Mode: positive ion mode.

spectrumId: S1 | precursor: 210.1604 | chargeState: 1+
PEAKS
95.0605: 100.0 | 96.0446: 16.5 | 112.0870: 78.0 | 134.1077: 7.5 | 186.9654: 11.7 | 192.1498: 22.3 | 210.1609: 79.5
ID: Likely formula C11H19N3O ([M+H]+, ion C11H20N3O+). Likely class: Fatty Acyls. Eluted at 1.5 min.
Assigned peaks: 210.1609 = C11H20N3O+ (precursor); 192.1498 = C11H18N3+; 112.0870 = C5H10N3+; 96.0446 = C5H6NO+; 95.0605 = C5H7N2+

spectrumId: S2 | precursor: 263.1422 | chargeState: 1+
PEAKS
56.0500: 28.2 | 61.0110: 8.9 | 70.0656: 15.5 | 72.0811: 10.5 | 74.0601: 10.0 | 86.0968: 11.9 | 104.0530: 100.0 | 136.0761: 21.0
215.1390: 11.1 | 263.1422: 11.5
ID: Likely formula C11H22N2O3S ([M+H]+, ion C11H23N2O3S+). Likely class: Carboxylic acids and derivatives. Eluted at 1.5 min.
Structure candidates for C11H22N2O3S [M+H]+, most likely first: methionylisoleucine, CCC(C)C(NC(=O)C(N)CCSC)C(=O)O (30%); Met-Leu, CSCCC(N)C(=O)NC(CC(C)C)C(=O)O (17%); other (53%)
Assigned peaks: 263.1422 = C11H23N2O3S+ (precursor); 215.1390 = C10H19N2O3+; 136.0761 = C8H10NO+; 104.0530 = C4H10NS+; 86.0968 = C5H12N+; 74.0601 = C3H8NO+; 72.0811 = C4H10N+; 70.0656 = C4H8N+; 61.0110 = C2H5S+; 56.0500 = C3H6N+

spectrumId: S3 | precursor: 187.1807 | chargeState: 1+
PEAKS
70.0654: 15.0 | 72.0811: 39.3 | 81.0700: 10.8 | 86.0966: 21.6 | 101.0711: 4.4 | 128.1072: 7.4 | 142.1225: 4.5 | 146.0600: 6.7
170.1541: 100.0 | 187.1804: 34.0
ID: Formula C10H22N2O, ion [M+H]+. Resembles putrescine-C6:0 (CCCCCC(=O)NCCCCN) but not peak for peak; possibly an isomer. Eluted at 1.6 min.
Assigned peaks: 187.1804 = C10H23N2O+ (precursor); 170.1541 = C10H20NO+; 128.1072 = C7H14NO+; 81.0700 = C6H9+; 72.0811 = C4H10N+

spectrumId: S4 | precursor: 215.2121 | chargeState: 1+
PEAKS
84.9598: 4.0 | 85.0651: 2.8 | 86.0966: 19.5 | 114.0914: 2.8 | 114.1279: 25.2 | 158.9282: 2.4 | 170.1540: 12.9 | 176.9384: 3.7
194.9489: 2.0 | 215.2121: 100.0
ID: Likely formula C12H26N2O ([M+H]+, ion C12H27N2O+). Eluted at 1.6 min.
Assigned peaks: 215.2121 = C12H27N2O+ (precursor); 170.1540 = C10H20NO+; 114.1279 = C7H16N+; 114.0914 = C6H12NO+; 86.0966 = C5H12N+; 85.0651 = C5H9O+

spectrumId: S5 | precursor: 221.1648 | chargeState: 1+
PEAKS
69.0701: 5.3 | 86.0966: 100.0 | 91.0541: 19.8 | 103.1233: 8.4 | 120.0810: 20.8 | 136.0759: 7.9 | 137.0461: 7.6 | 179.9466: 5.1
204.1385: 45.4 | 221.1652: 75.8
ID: Likely formula C13H20N2O ([M+H]+, ion C13H21N2O+). Likely class: Benzene and substituted derivatives. Eluted at 1.6 min.
Structure candidates for C13H20N2O [M+H]+, most likely first: N-(5-aminopentyl)-2-phenylacetamide, NCCCCCNC(=O)Cc1ccccc1 (in silico) (23%); other (77%)
Assigned peaks: 221.1652 = C13H21N2O+ (precursor); 204.1385 = C13H18NO+; 136.0759 = C8H10NO+; 120.0810 = C8H10N+; 103.1233 = C5H15N2+; 91.0541 = C7H7+; 86.0966 = C5H12N+; 69.0701 = C5H9+

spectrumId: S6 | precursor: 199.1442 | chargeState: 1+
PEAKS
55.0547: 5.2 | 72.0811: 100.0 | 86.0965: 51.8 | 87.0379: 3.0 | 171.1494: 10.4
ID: Composition C10H19N2O2+; not identified further. Eluted at 1.7 min.
Structure candidates for C10H18N2O2 [M+H]+, most likely first: 3,6-Diisopropylpiperazine-2,5-dione, CC(C)C1NC(=O)C(C(C)C)NC1=O (22%); 3-propan-2-yl-6-propylpiperazine-2,5-dione, CCCC1NC(=O)C(C(C)C)NC1=O (14%); other (64%)
Assigned peaks: 171.1494 = C9H19N2O+; 86.0965 = C5H12N+; 72.0811 = C4H10N+; 55.0547 = C4H7+

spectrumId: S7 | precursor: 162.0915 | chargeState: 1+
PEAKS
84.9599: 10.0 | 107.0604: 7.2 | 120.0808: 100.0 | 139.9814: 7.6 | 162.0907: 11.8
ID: Likely formula C10H11NO ([M+H]+, ion C10H12NO+). Eluted at 1.7 min.
Assigned peaks: 162.0907 = C10H12NO+ (precursor); 120.0808 = C8H10N+

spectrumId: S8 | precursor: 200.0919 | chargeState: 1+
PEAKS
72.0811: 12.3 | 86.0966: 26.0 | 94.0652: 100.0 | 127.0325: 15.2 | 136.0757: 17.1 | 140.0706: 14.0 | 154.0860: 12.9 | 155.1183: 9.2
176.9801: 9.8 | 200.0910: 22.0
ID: Likely formula C9H13NO4 ([M+H]+, ion C9H14NO4+). Eluted at 1.8 min.
Assigned peaks: 200.0910 = C9H14NO4+ (precursor); 154.0860 = C8H12NO2+; 140.0706 = C7H10NO2+; 136.0757 = C8H10NO+; 94.0652 = C6H8N+; 86.0966 = C5H12N+; 72.0811 = C4H10N+

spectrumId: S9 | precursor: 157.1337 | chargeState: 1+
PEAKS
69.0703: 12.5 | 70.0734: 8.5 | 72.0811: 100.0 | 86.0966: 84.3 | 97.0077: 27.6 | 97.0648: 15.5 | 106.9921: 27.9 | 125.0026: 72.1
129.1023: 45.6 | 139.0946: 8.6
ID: Composition C8H17N2O+; not identified further. Eluted at 2.0 min.
Assigned peaks: 129.1023 = C6H13N2O+; 97.0648 = C6H9O+; 86.0966 = C5H12N+; 72.0811 = C4H10N+; 69.0703 = C5H9+

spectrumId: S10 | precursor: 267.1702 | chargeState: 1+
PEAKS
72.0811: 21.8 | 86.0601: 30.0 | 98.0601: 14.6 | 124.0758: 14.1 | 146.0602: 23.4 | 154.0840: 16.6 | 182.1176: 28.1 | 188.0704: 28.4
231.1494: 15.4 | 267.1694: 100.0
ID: Ion formula probably C14H23N2O3+. Eluted at 2.0 min.
Assigned peaks: 267.1694 = C14H23N2O3+ (precursor); 231.1494 = C14H19N2O+; 182.1176 = C10H16NO2+; 146.0602 = C9H8NO+; 124.0758 = C7H10NO+; 98.0601 = C5H8NO+; 86.0601 = C4H8NO+; 72.0811 = C4H10N+

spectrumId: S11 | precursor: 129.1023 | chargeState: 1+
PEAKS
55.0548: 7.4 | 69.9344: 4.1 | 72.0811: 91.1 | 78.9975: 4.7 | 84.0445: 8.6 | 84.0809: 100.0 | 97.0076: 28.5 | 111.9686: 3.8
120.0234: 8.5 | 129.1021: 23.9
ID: Composition C6H13N2O+; not identified further. Eluted at 2.1 min.
Assigned peaks: 129.1021 = C6H13N2O+ (precursor); 84.0809 = C5H10N+; 84.0445 = C4H6NO+; 72.0811 = C4H10N+; 55.0548 = C4H7+

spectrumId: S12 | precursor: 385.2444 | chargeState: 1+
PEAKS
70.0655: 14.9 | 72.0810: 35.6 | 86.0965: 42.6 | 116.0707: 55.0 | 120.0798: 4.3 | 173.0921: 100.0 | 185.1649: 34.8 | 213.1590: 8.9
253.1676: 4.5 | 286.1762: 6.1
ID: Likely formula C18H32N4O5 ([M+H]+, ion C18H33N4O5+). Likely class: Polypeptides. Eluted at 2.2 min.
Assigned peaks: 286.1762 = C13H24N3O4+; 213.1590 = C11H21N2O2+; 185.1649 = C10H21N2O+; 173.0921 = C7H13N2O3+; 116.0707 = C5H10NO2+; 86.0965 = C5H12N+; 72.0810 = C4H10N+; 70.0655 = C4H8N+

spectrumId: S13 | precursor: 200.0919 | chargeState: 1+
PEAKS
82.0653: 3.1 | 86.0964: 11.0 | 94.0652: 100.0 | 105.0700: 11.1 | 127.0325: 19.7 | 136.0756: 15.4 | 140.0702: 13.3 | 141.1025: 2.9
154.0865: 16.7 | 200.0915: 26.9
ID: Likely formula C9H13NO4 ([M+H]+, ion C9H14NO4+). Eluted at 2.2 min.
Assigned peaks: 200.0915 = C9H14NO4+ (precursor); 154.0865 = C8H12NO2+; 140.0702 = C7H10NO2+; 136.0756 = C8H10NO+; 105.0700 = C8H9+; 94.0652 = C6H8N+; 86.0964 = C5H12N+

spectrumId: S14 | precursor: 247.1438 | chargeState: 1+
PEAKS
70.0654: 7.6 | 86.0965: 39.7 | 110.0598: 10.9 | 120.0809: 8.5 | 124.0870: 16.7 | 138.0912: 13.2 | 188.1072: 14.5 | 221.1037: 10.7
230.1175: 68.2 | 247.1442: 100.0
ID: Ion formula probably C14H19N2O2+. Eluted at 2.3 min.
Assigned peaks: 247.1442 = C14H19N2O2+ (precursor); 230.1175 = C14H16NO2+; 188.1072 = C12H14NO+; 138.0912 = C8H12NO+; 120.0809 = C8H10N+; 110.0598 = C6H8NO+; 86.0965 = C5H12N+; 70.0654 = C4H8N+

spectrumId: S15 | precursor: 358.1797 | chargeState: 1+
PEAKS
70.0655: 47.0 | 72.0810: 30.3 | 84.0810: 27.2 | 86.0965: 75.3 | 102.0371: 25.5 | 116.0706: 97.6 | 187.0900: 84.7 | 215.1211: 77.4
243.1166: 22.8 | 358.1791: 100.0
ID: Composition C16H28N3O4S+; not identified further. Likely class: Carboxylic acids and derivatives. Eluted at 2.3 min.
Assigned peaks: 358.1791 = C16H28N3O4S+ (precursor); 243.1166 = C11H19N2O2S+; 215.1211 = C10H19N2OS+; 187.0900 = C8H15N2OS+; 116.0706 = C5H10NO2+; 102.0371 = C4H8NS+; 86.0965 = C5H12N+; 84.0810 = C5H10N+; 72.0810 = C4H10N+; 70.0655 = C4H8N+

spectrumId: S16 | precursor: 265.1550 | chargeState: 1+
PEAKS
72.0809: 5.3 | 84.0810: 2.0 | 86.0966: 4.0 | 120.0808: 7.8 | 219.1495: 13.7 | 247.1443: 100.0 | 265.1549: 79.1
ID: Composition C14H21N2O3+; not identified further. Eluted at 2.4 min.
Structure candidates for C14H20N2O3 [M+H]+, most likely first: CC(C)C(NC(=O)CNCc1ccccc1)C(=O)O (5%); Phenylalanylvaline, CC(C)C(NC(=O)C(N)Cc1ccccc1)C(=O)O (4%); Valylphenylalanine, CC(C)C(N)C(=O)NC(Cc1ccccc1)C(=O)O (4%); other (87%)
Assigned peaks: 265.1549 = C14H21N2O3+ (precursor); 247.1443 = C14H19N2O2+; 219.1495 = C13H19N2O+; 120.0808 = C8H10N+; 86.0966 = C5H12N+; 72.0809 = C4H10N+

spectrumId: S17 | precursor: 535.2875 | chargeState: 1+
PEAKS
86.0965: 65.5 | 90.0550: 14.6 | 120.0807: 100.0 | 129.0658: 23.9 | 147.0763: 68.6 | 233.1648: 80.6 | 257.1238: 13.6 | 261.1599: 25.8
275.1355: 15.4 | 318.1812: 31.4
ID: Likely formula C25H38N6O7 ([M+H]+, ion C25H39N6O7+). Likely class: Polypeptides. Eluted at 2.5 min.
Assigned peaks: 318.1812 = C17H24N3O3+; 275.1355 = C10H19N4O5+; 261.1599 = C15H21N2O2+; 257.1238 = C10H17N4O4+; 233.1648 = C14H21N2O+; 147.0763 = C5H11N2O3+; 129.0658 = C5H9N2O2+; 120.0807 = C8H10N+; 90.0550 = C3H8NO2+; 86.0965 = C5H12N+

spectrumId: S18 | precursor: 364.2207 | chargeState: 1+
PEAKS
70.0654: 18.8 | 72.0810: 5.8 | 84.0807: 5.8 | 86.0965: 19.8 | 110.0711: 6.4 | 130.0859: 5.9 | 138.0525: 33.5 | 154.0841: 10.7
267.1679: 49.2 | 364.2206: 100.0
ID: Likely formula C17H31N3O4 ([M+Na]+, ion C17H31N3NaO4+). Eluted at 2.5 min.
Structure candidates for C17H31N3O4 [M+Na]+, most likely first: Ile-Leu-Pro, CCC(C)C(N)C(=O)NC(CC(C)C)C(=O)N1CCCC1C(=O)O (6%); Ile-Ile-Pro, CCC(C)C(N)C(=O)NC(C(=O)N1CCCC1C(=O)O)C(C)CC (5%); other (89%)
Assigned peaks: 364.2206 = C17H31N3NaO4+ (precursor); 267.1679 = C12H24N2NaO3+; 154.0841 = C6H13NNaO2+; 138.0525 = C5H9NNaO2+; 130.0859 = C6H12NO2+; 110.0711 = C5H8N3+; 86.0965 = C5H12N+; 84.0807 = C5H10N+; 72.0810 = C4H10N+; 70.0654 = C4H8N+

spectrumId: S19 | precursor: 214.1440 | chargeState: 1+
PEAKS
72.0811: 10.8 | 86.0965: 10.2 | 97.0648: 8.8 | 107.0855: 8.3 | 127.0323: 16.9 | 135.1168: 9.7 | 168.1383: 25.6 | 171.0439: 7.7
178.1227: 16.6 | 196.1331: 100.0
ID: Likely formula C11H19NO3 ([M+H]+, ion C11H20NO3+). Eluted at 2.5 min.
Assigned peaks: 196.1331 = C11H18NO2+; 178.1227 = C11H16NO+; 168.1383 = C10H18NO+; 135.1168 = C10H15+; 107.0855 = C8H11+; 97.0648 = C6H9O+; 86.0965 = C5H12N+; 72.0811 = C4H10N+

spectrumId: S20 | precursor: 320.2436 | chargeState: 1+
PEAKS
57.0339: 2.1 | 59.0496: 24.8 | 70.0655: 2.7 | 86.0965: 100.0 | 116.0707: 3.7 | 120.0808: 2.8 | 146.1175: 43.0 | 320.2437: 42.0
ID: Ion formula probably C16H34NO5+. This ion alone may not settle the call. Eluted at 2.5 min.
Assigned peaks: 320.2437 = C16H34NO5+ (precursor); 146.1175 = C7H16NO2+; 86.0965 = C5H12N+; 59.0496 = C3H7O+

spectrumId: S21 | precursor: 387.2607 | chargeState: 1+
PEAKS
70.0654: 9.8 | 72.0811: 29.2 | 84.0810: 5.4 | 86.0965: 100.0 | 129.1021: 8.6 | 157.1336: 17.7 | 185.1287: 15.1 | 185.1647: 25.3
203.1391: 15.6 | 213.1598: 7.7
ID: Likely formula C18H34N4O5 ([M+H]+, ion C18H35N4O5+). Likely class: Polypeptides. Eluted at 2.6 min.
Assigned peaks: 213.1598 = C11H21N2O2+; 203.1391 = C9H19N2O3+; 185.1647 = C10H21N2O+; 185.1287 = C9H17N2O2+; 157.1336 = C8H17N2O+; 129.1021 = C6H13N2O+; 86.0965 = C5H12N+; 84.0810 = C5H10N+; 72.0811 = C4H10N+; 70.0654 = C4H8N+

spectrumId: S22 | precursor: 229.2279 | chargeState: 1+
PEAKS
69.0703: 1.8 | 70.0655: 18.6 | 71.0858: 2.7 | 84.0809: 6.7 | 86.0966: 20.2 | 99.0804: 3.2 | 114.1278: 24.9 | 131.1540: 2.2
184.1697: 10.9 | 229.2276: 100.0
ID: Likely formula C13H28N2O ([M+H]+, ion C13H29N2O+). Eluted at 2.6 min.
Assigned peaks: 229.2276 = C13H29N2O+ (precursor); 184.1697 = C11H22NO+; 131.1540 = C7H19N2+; 114.1278 = C7H16N+; 99.0804 = C6H11O+; 86.0966 = C5H12N+; 84.0809 = C5H10N+; 71.0858 = C5H11+; 70.0655 = C4H8N+; 69.0703 = C5H9+

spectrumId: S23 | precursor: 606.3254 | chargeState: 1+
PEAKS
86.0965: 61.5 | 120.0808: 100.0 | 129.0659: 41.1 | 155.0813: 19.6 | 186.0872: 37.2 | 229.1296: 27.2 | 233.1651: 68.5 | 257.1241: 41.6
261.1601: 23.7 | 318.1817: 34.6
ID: Likely formula C28H43N7O8 ([M+H]+, ion C28H44N7O8+). Likely class: Polypeptides. Eluted at 2.6 min.
Assigned peaks: 318.1817 = C17H24N3O3+; 261.1601 = C15H21N2O2+; 233.1651 = C14H21N2O+; 229.1296 = C9H17N4O3+; 186.0872 = C7H12N3O3+; 155.0813 = C7H11N2O2+; 129.0659 = C5H9N2O2+; 120.0808 = C8H10N+; 86.0965 = C5H12N+

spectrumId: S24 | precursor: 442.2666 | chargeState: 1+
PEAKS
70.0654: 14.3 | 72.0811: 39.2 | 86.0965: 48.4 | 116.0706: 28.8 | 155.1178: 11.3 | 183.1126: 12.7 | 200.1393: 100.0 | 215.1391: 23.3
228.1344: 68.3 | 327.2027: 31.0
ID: Likely formula C20H35N5O6 ([M+H]+, ion C20H36N5O6+). Likely class: Carboxylic acids and derivatives. Eluted at 2.6 min.
Structure candidates for C20H35N5O6 [M+H]+, most likely first: CCC(C)C(NC(=O)C(N)CC(N)=O)C(=O)NC(C(=O)N1CCCC1C(=O)O)C(C)C (in silico) (10%); CC(C)CC(NC(=O)C(N)CC(N)=O)C(=O)NC(C(=O)N1CCCC1C(=O)O)C(C)C (in silico) (3%); other (87%)
Assigned peaks: 327.2027 = C15H27N4O4+; 228.1344 = C10H18N3O3+; 215.1391 = C10H19N2O3+; 200.1393 = C9H18N3O2+; 183.1126 = C9H15N2O2+; 155.1178 = C8H15N2O+; 116.0706 = C5H10NO2+; 86.0965 = C5H12N+; 72.0811 = C4H10N+; 70.0654 = C4H8N+

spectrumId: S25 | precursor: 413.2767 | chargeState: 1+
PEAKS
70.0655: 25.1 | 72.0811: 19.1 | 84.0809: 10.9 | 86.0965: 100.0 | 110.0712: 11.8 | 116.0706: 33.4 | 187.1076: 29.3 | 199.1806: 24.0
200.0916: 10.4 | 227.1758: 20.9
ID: Likely formula C20H36N4O5 ([M+H]+, ion C20H37N4O5+). Eluted at 2.6 min.
Structure candidates for C20H36N4O5 [M+H]+, most likely first: CC(C)CC(N)C(=O)NC(CC(C)C)C(=O)NC(C)C(=O)N1CCCC1C(=O)O (18%); CCC(C)C(N)C(=O)NC(CC(C)C)C(=O)NC(C)C(=O)N1CCCC1C(=O)O (4%); CCC(C)C(NC(=O)C(N)CC(C)C)C(=O)NC(C)C(=O)N1CCCC1C(=O)O (in silico) (4%); other (74%)
Assigned peaks: 227.1758 = C12H23N2O2+; 200.0916 = C9H14NO4+; 199.1806 = C11H23N2O+; 187.1076 = C8H15N2O3+; 116.0706 = C5H10NO2+; 110.0712 = C5H8N3+; 86.0965 = C5H12N+; 84.0809 = C5H10N+; 72.0811 = C4H10N+; 70.0655 = C4H8N+

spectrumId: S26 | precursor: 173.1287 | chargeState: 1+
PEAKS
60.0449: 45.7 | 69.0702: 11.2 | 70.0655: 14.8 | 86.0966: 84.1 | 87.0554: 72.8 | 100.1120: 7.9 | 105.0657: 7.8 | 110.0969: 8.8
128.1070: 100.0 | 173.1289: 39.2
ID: Composition C8H17N2O2+; not identified further. Likely class: Carboxylic acids and derivatives. Eluted at 2.7 min.
Assigned peaks: 173.1289 = C8H17N2O2+ (precursor); 128.1070 = C7H14NO+; 110.0969 = C7H12N+; 105.0657 = C3H9N2O2+; 100.1120 = C6H14N+; 87.0554 = C3H7N2O+; 86.0966 = C5H12N+; 70.0655 = C4H8N+; 69.0702 = C5H9+; 60.0449 = C2H6NO+

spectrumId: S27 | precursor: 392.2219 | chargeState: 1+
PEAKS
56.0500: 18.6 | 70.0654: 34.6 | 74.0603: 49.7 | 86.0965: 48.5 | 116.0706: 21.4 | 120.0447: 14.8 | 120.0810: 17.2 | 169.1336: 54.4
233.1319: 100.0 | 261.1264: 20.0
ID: Likely formula C17H33N3O5S ([M+H]+, ion C17H34N3O5S+). Eluted at 2.7 min.
Assigned peaks: 261.1264 = C11H21N2O3S+; 233.1319 = C10H21N2O2S+; 169.1336 = C9H17N2O+; 120.0810 = C8H10N+; 120.0447 = C7H6NO+; 116.0706 = C5H10NO2+; 86.0965 = C5H12N+; 74.0603 = C3H8NO+; 70.0654 = C4H8N+; 56.0500 = C3H6N+

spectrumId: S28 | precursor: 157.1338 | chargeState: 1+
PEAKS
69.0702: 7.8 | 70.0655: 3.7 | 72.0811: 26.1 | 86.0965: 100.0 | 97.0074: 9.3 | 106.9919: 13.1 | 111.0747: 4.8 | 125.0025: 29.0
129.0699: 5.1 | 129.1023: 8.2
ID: Composition C8H17N2O+; not identified further. Eluted at 2.7 min.
Assigned peaks: 129.1023 = C6H13N2O+; 86.0965 = C5H12N+; 72.0811 = C4H10N+; 69.0702 = C5H9+

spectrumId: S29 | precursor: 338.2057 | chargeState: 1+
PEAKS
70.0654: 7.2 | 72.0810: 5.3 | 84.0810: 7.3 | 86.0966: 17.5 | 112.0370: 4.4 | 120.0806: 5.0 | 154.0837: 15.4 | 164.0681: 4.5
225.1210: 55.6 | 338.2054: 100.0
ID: Likely formula C15H29N3O4 ([M+Na]+, ion C15H29N3NaO4+). Eluted at 2.7 min.
Assigned peaks: 338.2054 = C15H29N3NaO4+ (precursor); 225.1210 = C9H18N2NaO3+; 164.0681 = C7H11NNaO2+; 154.0837 = C6H13NNaO2+; 120.0806 = C8H10N+; 112.0370 = C3H7NNaO2+; 86.0966 = C5H12N+; 84.0810 = C5H10N+; 72.0810 = C4H10N+; 70.0654 = C4H8N+

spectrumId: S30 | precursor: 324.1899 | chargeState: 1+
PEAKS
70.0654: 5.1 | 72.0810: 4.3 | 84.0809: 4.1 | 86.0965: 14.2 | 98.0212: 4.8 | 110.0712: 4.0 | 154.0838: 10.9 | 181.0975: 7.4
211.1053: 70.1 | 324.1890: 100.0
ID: Likely formula C14H27N3O4 ([M+Na]+, ion C14H27N3NaO4+). Eluted at 2.7 min.
Assigned peaks: 324.1890 = C14H27N3NaO4+ (precursor); 211.1053 = C8H16N2NaO3+; 181.0975 = C9H13N2O2+; 154.0838 = C6H13NNaO2+; 110.0712 = C5H8N3+; 98.0212 = C2H5NNaO2+; 86.0965 = C5H12N+; 84.0809 = C5H10N+; 72.0810 = C4H10N+; 70.0654 = C4H8N+

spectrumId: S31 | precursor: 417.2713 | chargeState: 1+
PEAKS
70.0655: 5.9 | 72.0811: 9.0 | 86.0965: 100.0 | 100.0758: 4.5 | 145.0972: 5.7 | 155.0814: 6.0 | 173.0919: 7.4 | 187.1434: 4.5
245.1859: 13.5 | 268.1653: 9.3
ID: Likely formula C19H36N4O6 ([M+H]+, ion C19H37N4O6+). Likely class: Polypeptides. Eluted at 2.7 min.
Structure candidates for C19H36N4O6 [M+H]+, most likely first: CCC(C)C(NC(=O)C(CC(C)C)NC(=O)C(NC(=O)C(C)N)C(C)O)C(=O)O (in silico) (7%); CCC(C)C(NC(=O)C(NC(=O)C(C)N)C(C)O)C(=O)NC(CC(C)C)C(=O)O (in silico) (4%); CCC(C)C(NC(=O)C(NC(=O)C(NC(=O)C(C)N)C(C)O)C(C)CC)C(=O)O (in silico) (3%); other (86%)
Assigned peaks: 268.1653 = C13H22N3O3+; 245.1859 = C12H25N2O3+; 187.1434 = C9H19N2O2+; 173.0919 = C7H13N2O3+; 155.0814 = C7H11N2O2+; 145.0972 = C6H13N2O2+; 100.0758 = C5H10NO+; 86.0965 = C5H12N+; 72.0811 = C4H10N+; 70.0655 = C4H8N+

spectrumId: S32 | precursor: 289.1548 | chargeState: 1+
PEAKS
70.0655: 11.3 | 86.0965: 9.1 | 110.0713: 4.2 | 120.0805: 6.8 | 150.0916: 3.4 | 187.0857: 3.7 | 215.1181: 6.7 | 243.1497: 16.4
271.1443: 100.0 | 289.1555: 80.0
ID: Composition C16H21N2O3+; not identified further. Eluted at 2.8 min.
Assigned peaks: 289.1555 = C16H21N2O3+ (precursor); 271.1443 = C16H19N2O2+; 243.1497 = C15H19N2O+; 215.1181 = C13H15N2O+; 120.0805 = C8H10N+; 86.0965 = C5H12N+; 70.0655 = C4H8N+

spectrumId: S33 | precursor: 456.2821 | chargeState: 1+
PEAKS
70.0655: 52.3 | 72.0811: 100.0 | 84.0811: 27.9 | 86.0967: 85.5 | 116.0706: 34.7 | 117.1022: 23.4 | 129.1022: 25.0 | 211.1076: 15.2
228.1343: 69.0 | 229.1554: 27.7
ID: Likely formula C21H37N5O6 ([M+H]+, ion C21H38N5O6+). Eluted at 2.8 min.
Assigned peaks: 229.1554 = C11H21N2O3+; 228.1343 = C10H18N3O3+; 211.1076 = C10H15N2O3+; 129.1022 = C6H13N2O+; 117.1022 = C5H13N2O+; 116.0706 = C5H10NO2+; 86.0967 = C5H12N+; 84.0811 = C5H10N+; 72.0811 = C4H10N+; 70.0655 = C4H8N+

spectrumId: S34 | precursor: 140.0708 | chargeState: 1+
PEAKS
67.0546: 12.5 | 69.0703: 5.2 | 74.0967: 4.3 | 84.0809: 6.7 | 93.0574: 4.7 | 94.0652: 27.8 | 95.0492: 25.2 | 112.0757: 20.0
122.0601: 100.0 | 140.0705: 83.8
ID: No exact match. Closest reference: Loroquine, O=C1CCn2ccc(CO)c21 ([M+H]+ 152.0706), shifted by -12.0000 (-C). So [M+H]+ of C7H9NO2. Treat the relationship as a lead only. Eluted at 2.8 min.
Assigned peaks: 140.0705 = C7H10NO2+ (precursor); 122.0601 = C7H8NO+; 112.0757 = C6H10NO+; 95.0492 = C6H7O+; 94.0652 = C6H8N+; 84.0809 = C5H10N+; 67.0546 = C5H7+

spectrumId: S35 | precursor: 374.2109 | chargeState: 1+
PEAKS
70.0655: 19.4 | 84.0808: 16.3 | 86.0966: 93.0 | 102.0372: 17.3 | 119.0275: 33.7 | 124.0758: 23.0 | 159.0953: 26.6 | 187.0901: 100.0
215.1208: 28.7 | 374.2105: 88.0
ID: Composition C17H32N3O4S+; not identified further. Eluted at 2.9 min.
Assigned peaks: 374.2105 = C17H32N3O4S+ (precursor); 215.1208 = C10H19N2OS+; 187.0901 = C8H15N2OS+; 159.0953 = C7H15N2S+; 124.0758 = C7H10NO+; 119.0275 = C3H7N2OS+; 102.0372 = C4H8NS+; 86.0966 = C5H12N+; 84.0808 = C5H10N+; 70.0655 = C4H8N+

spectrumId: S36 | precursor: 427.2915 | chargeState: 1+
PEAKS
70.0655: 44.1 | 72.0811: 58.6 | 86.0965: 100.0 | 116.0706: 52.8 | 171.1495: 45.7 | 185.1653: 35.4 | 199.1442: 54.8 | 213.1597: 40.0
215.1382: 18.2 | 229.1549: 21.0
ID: Likely formula C21H38N4O5 ([M+H]+, ion C21H39N4O5+). Eluted at 2.9 min.
Structure candidates for C21H38N4O5 [M+H]+, most likely first: CC(C)CC(N)C(=O)NC(C(=O)NC(C(=O)N1CCCC1C(=O)O)C(C)C)C(C)C (in silico) (5%); CCC(C)C(N)C(=O)NC(C(=O)NC(C(=O)N1CCCC1C(=O)O)C(C)C)C(C)C (in silico) (5%); other (90%)
Assigned peaks: 229.1549 = C11H21N2O3+; 215.1382 = C10H19N2O3+; 213.1597 = C11H21N2O2+; 199.1442 = C10H19N2O2+; 185.1653 = C10H21N2O+; 171.1495 = C9H19N2O+; 116.0706 = C5H10NO2+; 86.0965 = C5H12N+; 72.0811 = C4H10N+; 70.0655 = C4H8N+

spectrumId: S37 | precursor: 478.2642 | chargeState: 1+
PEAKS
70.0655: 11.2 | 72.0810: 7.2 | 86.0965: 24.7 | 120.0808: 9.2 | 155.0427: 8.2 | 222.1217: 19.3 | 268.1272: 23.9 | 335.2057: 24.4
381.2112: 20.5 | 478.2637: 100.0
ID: Likely formula C21H37N5O6 ([M+Na]+, ion C21H37N5NaO6+). Eluted at 2.9 min.
Assigned peaks: 478.2637 = C21H37N5NaO6+ (precursor); 381.2112 = C16H30N4NaO5+; 335.2057 = C15H28N4NaO3+; 268.1272 = C10H19N3NaO4+; 222.1217 = C9H17N3NaO2+; 155.0427 = C4H8N2NaO3+; 120.0808 = C8H10N+; 86.0965 = C5H12N+; 72.0810 = C4H10N+; 70.0655 = C4H8N+

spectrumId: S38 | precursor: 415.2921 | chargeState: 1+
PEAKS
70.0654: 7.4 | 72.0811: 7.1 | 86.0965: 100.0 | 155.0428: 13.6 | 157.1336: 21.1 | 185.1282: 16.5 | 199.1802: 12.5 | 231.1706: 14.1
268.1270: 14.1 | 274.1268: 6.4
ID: Likely formula C20H38N4O5 ([M+H]+, ion C20H39N4O5+). Eluted at 2.9 min.
Assigned peaks: 231.1706 = C11H23N2O3+; 199.1802 = C11H23N2O+; 185.1282 = C9H17N2O2+; 157.1336 = C8H17N2O+; 86.0965 = C5H12N+; 72.0811 = C4H10N+; 70.0654 = C4H8N+

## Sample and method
Source given for the study: environmental samples
Instrument: Q Exactive
Method: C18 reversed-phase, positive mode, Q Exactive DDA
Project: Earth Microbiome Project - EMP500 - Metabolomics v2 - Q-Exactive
